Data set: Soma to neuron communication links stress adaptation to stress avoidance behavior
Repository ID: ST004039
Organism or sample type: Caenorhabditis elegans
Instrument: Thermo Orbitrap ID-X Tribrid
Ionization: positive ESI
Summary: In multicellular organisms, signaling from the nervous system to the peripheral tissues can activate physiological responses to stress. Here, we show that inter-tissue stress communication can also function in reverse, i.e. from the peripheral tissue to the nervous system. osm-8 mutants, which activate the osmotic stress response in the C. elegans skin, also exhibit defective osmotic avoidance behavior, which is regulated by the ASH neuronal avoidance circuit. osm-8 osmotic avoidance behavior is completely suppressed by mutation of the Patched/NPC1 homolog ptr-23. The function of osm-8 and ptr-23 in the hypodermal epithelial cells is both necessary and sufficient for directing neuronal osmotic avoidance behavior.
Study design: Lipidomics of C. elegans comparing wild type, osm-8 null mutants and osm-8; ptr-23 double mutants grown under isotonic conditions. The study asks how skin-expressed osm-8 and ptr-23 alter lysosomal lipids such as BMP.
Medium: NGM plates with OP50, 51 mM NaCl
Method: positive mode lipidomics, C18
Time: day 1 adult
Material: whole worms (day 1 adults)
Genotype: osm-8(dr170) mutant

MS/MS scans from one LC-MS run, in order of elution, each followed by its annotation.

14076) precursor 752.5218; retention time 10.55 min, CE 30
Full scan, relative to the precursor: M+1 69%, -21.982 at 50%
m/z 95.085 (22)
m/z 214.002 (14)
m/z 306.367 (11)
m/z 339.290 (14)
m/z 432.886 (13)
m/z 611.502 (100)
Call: PE 37:5, C42H74NO8P, [M+H]+; phosphatidylethanolamine by its class-specific fragments.
Assigned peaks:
- 611.502: C40H67O4+
- 214.002: C8H7O5P+•
- 95.085: C7H11+

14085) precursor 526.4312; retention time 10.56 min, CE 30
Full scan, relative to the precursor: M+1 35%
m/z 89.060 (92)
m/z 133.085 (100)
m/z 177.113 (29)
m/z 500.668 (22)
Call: C27H60NO8+; most likely C27H56O8 as [M+NH4]+. No structure assigned. Class: Organooxygen compounds.
Structure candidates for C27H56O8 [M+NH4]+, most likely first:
- CCCCCCCCCCCCCOCCOCCOCCOCCOCCOCCOCCO 0.19
- CCCCCCCCCCCC(C)OCCOCCOCCOCCOCCOCCOCCO (in silico) 0.10
- none of these 0.71

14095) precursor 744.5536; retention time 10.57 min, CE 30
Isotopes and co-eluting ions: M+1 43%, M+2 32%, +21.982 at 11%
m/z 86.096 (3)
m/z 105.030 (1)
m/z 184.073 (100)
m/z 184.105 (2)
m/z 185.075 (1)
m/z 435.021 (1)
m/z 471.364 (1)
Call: The ion is C41H79NO8P+. Class: Glycerophospholipids.
Assigned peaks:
- 184.073: C5H15NO4P+

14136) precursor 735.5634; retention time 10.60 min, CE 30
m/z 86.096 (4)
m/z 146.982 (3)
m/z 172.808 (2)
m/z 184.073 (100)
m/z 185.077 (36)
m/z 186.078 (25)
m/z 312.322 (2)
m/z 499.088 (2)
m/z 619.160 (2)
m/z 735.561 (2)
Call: No annotation.

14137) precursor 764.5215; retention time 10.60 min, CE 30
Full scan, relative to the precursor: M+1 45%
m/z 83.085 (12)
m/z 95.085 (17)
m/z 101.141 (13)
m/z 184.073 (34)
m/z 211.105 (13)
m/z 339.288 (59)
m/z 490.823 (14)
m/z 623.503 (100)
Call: The ion is C43H75NO8P+.
Assigned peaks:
- 623.503: C41H67O4+
- 339.288: C21H39O3+
- 184.073: C5H15NO4P+
- 95.085: C7H11+
- 83.085: C6H11+

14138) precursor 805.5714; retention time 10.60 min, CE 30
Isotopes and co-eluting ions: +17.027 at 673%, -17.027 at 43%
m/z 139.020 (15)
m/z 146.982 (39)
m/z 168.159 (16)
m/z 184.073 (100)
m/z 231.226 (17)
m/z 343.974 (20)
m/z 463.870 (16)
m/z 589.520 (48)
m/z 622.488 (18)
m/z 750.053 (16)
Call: Not annotated.

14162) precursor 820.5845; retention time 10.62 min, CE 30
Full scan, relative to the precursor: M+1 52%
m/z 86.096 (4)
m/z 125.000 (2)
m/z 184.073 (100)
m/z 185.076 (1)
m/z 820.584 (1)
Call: C47H83NO8P+; most likely C47H82NO8P as [M+H]+. No structure assigned. Class: Glycerophospholipids.
Assigned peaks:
- 820.584: precursor
- 184.073: C5H15NO4P+

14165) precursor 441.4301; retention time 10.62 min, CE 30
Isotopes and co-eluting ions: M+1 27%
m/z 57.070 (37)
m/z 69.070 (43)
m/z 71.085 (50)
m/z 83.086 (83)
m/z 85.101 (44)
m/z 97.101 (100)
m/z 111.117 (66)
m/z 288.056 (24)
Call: The ion is C28H57O3+.
Assigned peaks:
- 111.117: C8H15+
- 97.101: C7H13+
- 85.101: C6H13+
- 83.086: C6H11+
- 71.085: C5H11+
- 69.070: C5H9+
- 57.070: C4H9+
